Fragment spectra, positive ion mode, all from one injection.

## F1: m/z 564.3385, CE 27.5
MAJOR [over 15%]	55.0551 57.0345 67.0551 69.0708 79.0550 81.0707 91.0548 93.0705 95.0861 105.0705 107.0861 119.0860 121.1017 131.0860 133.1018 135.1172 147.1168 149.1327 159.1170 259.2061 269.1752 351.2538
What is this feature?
Likely formula C27H46O11 ([M+NH4]+, ion C27H50NO11+). Confidence 0.91.

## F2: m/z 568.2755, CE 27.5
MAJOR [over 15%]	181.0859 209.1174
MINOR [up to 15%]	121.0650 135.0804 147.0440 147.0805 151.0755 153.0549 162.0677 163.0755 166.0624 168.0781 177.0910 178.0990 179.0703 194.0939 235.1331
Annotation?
Likely formula C28H38O11 ([M+NH4]+, ion C28H42NO11+). Confidence 0.95.

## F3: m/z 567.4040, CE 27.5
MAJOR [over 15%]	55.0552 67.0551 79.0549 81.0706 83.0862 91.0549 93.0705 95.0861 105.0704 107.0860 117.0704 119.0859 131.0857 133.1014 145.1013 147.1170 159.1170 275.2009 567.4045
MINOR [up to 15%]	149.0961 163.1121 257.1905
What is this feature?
The ion is C36H55O5+. Confidence 0.97.

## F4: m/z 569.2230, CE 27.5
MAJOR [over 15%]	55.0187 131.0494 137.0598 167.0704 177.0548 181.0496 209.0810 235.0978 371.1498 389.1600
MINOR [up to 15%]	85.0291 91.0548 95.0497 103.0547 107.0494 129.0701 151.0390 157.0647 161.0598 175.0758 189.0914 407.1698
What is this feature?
Likely formula C27H36O13 ([M+H]+, ion C27H37O13+). Class: Lignan glycosides. Confidence 0.95.

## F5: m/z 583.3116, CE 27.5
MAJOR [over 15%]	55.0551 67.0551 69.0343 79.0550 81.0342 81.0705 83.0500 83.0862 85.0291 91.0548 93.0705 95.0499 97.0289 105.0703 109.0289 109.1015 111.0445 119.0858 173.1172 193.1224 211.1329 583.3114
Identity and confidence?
The ion is C30H47O11+. Confidence 0.99.

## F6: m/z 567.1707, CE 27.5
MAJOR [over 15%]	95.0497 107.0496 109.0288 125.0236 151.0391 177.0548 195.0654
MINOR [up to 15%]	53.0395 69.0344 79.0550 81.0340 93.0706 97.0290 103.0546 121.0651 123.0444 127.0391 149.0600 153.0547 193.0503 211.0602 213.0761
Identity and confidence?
Likely formula C26H30O14 ([M+H]+, ion C26H31O14+). Confidence 0.93.

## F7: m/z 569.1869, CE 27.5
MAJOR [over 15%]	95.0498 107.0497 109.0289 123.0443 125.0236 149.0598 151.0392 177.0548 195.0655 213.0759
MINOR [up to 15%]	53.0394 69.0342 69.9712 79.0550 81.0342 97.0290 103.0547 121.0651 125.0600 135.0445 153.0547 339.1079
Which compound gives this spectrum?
The ion is C26H33O14+. Confidence 0.99.

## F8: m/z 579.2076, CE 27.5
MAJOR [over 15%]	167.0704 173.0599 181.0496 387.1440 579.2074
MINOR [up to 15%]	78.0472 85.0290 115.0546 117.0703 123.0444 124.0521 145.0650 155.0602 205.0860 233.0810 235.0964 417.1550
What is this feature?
The ion is C28H35O13+. Class: Lignan glycosides. Confidence 1.00.

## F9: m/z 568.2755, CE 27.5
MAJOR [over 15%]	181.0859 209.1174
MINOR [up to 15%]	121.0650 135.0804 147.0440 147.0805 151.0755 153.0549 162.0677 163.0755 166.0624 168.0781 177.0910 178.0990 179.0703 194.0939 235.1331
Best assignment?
Likely formula C28H38O11 ([M+NH4]+, ion C28H42NO11+). Confidence 0.95.

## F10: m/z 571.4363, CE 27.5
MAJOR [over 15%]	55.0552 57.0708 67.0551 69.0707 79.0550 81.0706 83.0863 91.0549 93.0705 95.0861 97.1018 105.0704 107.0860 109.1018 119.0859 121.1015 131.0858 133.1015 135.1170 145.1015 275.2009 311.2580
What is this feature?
The ion is C36H59O5+. Confidence 0.95.

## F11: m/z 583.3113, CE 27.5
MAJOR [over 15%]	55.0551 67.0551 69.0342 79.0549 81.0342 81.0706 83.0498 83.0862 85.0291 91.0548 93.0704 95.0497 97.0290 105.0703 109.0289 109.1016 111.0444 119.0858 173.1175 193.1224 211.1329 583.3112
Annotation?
The ion is C30H47O11+. Confidence 0.99.

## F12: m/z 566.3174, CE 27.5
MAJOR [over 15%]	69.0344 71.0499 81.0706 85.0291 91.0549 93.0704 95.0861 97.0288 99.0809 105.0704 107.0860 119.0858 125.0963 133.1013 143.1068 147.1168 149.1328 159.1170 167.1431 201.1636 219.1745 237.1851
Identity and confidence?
Likely formula C26H44O12 ([M+NH4]+, ion C26H48NO12+). Confidence 0.99.

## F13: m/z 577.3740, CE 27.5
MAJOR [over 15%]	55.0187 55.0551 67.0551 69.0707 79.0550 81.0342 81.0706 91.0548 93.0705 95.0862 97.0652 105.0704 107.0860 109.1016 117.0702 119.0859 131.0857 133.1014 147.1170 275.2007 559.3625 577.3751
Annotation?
The ion is C33H53O8+. Confidence 0.96.

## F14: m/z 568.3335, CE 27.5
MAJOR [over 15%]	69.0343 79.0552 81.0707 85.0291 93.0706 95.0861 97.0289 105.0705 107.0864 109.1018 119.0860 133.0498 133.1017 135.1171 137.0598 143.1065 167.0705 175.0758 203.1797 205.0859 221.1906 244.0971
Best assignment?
The ion is C26H50NO12+. Confidence 0.98.

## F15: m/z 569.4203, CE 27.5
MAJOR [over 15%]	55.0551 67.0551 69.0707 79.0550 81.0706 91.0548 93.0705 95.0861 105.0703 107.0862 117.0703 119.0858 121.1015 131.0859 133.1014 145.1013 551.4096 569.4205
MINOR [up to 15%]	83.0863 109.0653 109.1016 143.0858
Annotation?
The ion is C36H57O5+. Confidence 0.93.

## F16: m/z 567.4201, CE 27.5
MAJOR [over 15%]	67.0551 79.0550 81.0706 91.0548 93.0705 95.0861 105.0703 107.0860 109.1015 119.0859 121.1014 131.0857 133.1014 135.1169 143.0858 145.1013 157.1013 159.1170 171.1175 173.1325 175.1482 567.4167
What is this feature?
No annotation.

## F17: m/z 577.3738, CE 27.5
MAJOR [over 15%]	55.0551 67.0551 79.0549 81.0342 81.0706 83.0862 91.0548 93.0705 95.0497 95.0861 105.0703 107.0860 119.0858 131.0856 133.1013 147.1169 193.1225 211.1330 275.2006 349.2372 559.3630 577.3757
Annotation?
The ion is C33H53O8+. Confidence 0.96.

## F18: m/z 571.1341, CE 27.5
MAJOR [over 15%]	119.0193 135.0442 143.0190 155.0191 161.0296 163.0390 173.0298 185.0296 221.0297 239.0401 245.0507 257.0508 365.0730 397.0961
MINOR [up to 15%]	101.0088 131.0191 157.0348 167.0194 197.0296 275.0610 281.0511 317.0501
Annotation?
Unknown.

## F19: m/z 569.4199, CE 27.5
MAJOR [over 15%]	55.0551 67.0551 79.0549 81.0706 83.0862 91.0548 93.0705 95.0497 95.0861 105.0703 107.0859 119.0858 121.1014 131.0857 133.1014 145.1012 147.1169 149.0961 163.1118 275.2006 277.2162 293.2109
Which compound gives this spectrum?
The ion is C36H57O5+. Confidence 0.93.

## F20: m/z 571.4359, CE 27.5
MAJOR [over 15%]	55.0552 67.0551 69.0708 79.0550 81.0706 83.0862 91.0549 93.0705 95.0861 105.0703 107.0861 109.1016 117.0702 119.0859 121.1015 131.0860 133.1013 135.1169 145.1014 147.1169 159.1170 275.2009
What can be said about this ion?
The ion is C36H59O5+. Confidence 0.95.

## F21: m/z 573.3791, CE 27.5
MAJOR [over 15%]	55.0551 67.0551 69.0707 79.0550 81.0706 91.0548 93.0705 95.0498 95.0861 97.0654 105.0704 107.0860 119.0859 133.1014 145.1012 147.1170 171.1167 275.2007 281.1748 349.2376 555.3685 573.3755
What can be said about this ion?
The ion is C34H53O7+. Confidence 0.95.

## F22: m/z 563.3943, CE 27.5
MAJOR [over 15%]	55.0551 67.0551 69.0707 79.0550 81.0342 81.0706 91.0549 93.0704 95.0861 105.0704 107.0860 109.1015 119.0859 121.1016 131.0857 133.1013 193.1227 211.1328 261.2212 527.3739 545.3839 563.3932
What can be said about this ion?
The ion is C33H55O7+. Confidence 0.96.

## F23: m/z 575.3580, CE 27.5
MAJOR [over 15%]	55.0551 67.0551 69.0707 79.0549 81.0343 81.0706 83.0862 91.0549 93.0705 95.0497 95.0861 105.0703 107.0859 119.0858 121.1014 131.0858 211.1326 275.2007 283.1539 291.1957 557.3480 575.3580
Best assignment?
The ion is C33H51O8+. Confidence 0.93.

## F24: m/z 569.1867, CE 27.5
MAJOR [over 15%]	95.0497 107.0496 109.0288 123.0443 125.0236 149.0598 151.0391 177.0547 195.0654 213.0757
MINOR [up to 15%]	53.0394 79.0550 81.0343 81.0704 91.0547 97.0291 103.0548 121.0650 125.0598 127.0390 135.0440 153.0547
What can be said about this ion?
The ion is C26H33O14+. Confidence 0.99.

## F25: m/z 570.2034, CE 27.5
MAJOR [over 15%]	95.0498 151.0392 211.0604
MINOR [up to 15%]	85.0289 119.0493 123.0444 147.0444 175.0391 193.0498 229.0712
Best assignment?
The ion is C22H36NO16+. Class: Prenol lipids. Confidence 1.00.

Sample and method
Organism listed for the study: Nyssa sinensis
Mass spectrometer: Q Exactive
Project: Reference metabolome of Nyssa sinensis, several tissues, redundant spectra removed
